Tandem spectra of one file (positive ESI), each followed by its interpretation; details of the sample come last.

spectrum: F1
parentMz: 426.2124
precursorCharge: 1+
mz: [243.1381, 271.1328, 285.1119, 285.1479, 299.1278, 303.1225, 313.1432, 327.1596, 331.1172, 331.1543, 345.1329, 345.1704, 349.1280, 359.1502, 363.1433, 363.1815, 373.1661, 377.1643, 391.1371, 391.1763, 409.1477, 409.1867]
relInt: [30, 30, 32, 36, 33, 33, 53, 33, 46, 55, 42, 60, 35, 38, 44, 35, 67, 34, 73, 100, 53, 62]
C21H32NO8+; most likely C21H28O8 as [M+NH4]+. No structure assigned. It comes off at 6.1 min.
Assigned peaks: 243.1381 C16H19O2+; 285.1479 C18H21O3+; 299.1278 C18H19O4+; 313.1432 C19H21O4+; 327.1596 C20H23O4+; 331.1172 C18H19O6+; 331.1543 C19H23O5+; 345.1329 C19H21O6+; 345.1704 C20H25O5+; 349.1280 C18H21O7+; 359.1502 C20H23O6+; 363.1433 C19H23O7+; 363.1815 C20H27O6+; 373.1661 C21H25O6+; 391.1763 C21H27O7+; 409.1867 C21H29O8+

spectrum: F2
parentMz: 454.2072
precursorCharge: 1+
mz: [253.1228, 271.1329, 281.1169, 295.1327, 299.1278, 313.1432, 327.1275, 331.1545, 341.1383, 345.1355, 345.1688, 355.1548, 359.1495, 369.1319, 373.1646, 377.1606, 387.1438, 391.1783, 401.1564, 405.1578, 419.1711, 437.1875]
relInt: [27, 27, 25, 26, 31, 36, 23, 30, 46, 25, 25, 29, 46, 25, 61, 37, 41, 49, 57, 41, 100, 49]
C22H32NO9+; most likely C22H28O9 as [M+NH4]+. No structure assigned. Class: Prenol lipids. It comes off at 6.1 min.
Assigned peaks: 271.1329 C17H19O3+; 295.1327 C19H19O3+; 313.1432 C19H21O4+; 331.1545 C19H23O5+; 341.1383 C20H21O5+; 345.1688 C20H25O5+; 355.1548 C21H23O5+; 359.1495 C20H23O6+; 369.1319 C21H21O6+; 373.1646 C21H25O6+; 377.1606 C20H25O7+; 387.1438 C21H23O7+; 419.1711 C22H27O8+

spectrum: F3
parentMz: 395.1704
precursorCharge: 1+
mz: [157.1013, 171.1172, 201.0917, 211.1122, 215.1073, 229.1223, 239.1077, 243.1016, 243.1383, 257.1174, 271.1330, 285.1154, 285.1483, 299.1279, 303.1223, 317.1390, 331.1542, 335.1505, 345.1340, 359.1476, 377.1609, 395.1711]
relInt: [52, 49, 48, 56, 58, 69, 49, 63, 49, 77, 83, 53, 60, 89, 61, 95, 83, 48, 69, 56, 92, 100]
C20H27O8+; most likely C20H26O8 as [M+H]+. No structure assigned. It comes off at 6.1 min.
Assigned peaks: 157.1013 C12H13+; 171.1172 C13H15+; 201.0917 C13H13O2+; 211.1122 C15H15O+; 215.1073 C14H15O2+; 229.1223 C15H17O2+; 243.1016 C15H15O3+; 243.1383 C16H19O2+; 257.1174 C16H17O3+; 271.1330 C17H19O3+; 285.1483 C18H21O3+; 299.1279 C18H19O4+; 303.1223 C17H19O5+; 317.1390 C18H21O5+; 331.1542 C19H23O5+; 335.1505 C18H23O6+; 345.1340 C19H21O6+; 359.1476 C20H23O6+; 377.1609 C20H25O7+; 395.1711 precursor

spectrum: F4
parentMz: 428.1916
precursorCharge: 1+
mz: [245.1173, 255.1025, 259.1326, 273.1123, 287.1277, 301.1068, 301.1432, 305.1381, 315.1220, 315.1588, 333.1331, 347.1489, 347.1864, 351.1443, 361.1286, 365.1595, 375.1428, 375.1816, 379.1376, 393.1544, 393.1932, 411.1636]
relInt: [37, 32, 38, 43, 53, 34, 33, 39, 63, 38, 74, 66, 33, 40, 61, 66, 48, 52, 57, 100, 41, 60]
C20H30NO9+; most likely C20H26O9 as [M+NH4]+. No structure assigned. It comes off at 6.2 min.
Assigned peaks: 245.1173 C15H17O3+; 259.1326 C16H19O3+; 287.1277 C17H19O4+; 301.1068 C17H17O5+; 301.1432 C18H21O4+; 305.1381 C17H21O5+; 315.1220 C18H19O5+; 315.1588 C19H23O4+; 333.1331 C18H21O6+; 347.1489 C19H23O6+; 351.1443 C18H23O7+; 361.1286 C19H21O7+; 365.1595 C19H25O7+; 375.1428 C20H23O7+; 379.1376 C19H23O8+; 393.1544 C20H25O8+; 411.1636 C20H27O9+

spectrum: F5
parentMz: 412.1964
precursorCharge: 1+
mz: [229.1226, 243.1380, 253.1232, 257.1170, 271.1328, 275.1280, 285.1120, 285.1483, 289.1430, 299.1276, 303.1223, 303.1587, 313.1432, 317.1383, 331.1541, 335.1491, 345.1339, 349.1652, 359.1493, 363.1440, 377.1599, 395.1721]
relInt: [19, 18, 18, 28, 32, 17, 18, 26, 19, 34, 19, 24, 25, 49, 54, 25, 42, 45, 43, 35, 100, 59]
C20H30NO8+; most likely C20H26O8 as [M+NH4]+. No structure assigned. It comes off at 6.2 min.
Assigned peaks: 229.1226 C15H17O2+; 243.1380 C16H19O2+; 253.1232 C17H17O2+; 271.1328 C17H19O3+; 275.1280 C16H19O4+; 285.1120 C17H17O4+; 285.1483 C18H21O3+; 289.1430 C17H21O4+; 299.1276 C18H19O4+; 303.1223 C17H19O5+; 303.1587 C18H23O4+; 313.1432 C19H21O4+; 317.1383 C18H21O5+; 331.1541 C19H23O5+; 335.1491 C18H23O6+; 345.1339 C19H21O6+; 349.1652 C19H25O6+; 359.1493 C20H23O6+; 363.1440 C19H23O7+; 377.1599 C20H25O7+; 395.1721 C20H27O8+

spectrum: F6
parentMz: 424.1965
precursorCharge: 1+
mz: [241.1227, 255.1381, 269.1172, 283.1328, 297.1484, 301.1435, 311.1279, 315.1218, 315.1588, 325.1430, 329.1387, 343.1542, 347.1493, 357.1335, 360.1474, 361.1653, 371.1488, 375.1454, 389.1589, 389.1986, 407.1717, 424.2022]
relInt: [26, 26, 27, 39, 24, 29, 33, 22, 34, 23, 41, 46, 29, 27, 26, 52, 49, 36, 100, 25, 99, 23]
C21H30NO8+; most likely C21H26O8 as [M+NH4]+. No structure assigned. It comes off at 6.2 min.
Assigned peaks: 241.1227 C16H17O2+; 255.1381 C17H19O2+; 283.1328 C18H19O3+; 297.1484 C19H21O3+; 301.1435 C18H21O4+; 311.1279 C19H19O4+; 315.1218 C18H19O5+; 315.1588 C19H23O4+; 325.1430 C20H21O4+; 329.1387 C19H21O5+; 343.1542 C20H23O5+; 347.1493 C19H23O6+; 357.1335 C20H21O6+; 361.1653 C20H25O6+; 371.1488 C21H23O6+; 375.1454 C20H23O7+; 389.1589 C21H25O7+; 407.1717 C21H27O8+

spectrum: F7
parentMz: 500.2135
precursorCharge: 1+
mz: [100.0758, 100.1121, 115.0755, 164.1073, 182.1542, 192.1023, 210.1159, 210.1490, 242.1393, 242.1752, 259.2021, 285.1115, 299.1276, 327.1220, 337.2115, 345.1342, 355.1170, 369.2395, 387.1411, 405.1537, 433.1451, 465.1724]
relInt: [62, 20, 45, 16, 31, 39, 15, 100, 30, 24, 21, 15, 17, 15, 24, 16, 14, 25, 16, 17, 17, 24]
Composition C23H34NO11+; not identified further. It comes off at 6.2 min.
Assigned peaks: 115.0755 C6H11O2+; 164.1073 C10H14NO+; 182.1542 C11H20NO+; 192.1023 C11H14NO2+; 210.1490 C12H20NO2+; 242.1393 C12H20NO4+; 242.1752 C13H24NO3+; 355.1170 C20H19O6+; 405.1537 C21H25O8+

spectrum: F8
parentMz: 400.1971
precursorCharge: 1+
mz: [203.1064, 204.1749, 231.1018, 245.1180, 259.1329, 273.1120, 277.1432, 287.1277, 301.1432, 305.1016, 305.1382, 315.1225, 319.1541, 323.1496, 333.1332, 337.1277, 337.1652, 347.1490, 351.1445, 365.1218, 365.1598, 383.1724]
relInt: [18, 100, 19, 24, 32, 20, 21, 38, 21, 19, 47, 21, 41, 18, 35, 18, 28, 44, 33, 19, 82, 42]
Composition C19H30NO8+; not identified further. It comes off at 6.2 min.
Assigned peaks: 203.1064 C13H15O2+; 204.1749 C14H22N+; 259.1329 C16H19O3+; 273.1120 C16H17O4+; 277.1432 C16H21O4+; 287.1277 C17H19O4+; 301.1432 C18H21O4+; 305.1016 C16H17O6+; 305.1382 C17H21O5+; 315.1225 C18H19O5+; 319.1541 C18H23O5+; 323.1496 C17H23O6+; 333.1332 C18H21O6+; 337.1277 C17H21O7+; 337.1652 C18H25O6+; 347.1490 C19H23O6+; 351.1445 C18H23O7+; 365.1598 C19H25O7+; 383.1724 C19H27O8+

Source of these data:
Source given for the study: environmental samples
Acquired on: Q Exactive
Material: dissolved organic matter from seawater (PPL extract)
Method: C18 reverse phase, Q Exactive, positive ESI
Extract: solid phase extraction (PPL), methanol
Title: Lab ETNP 2017 and 2018
Accession: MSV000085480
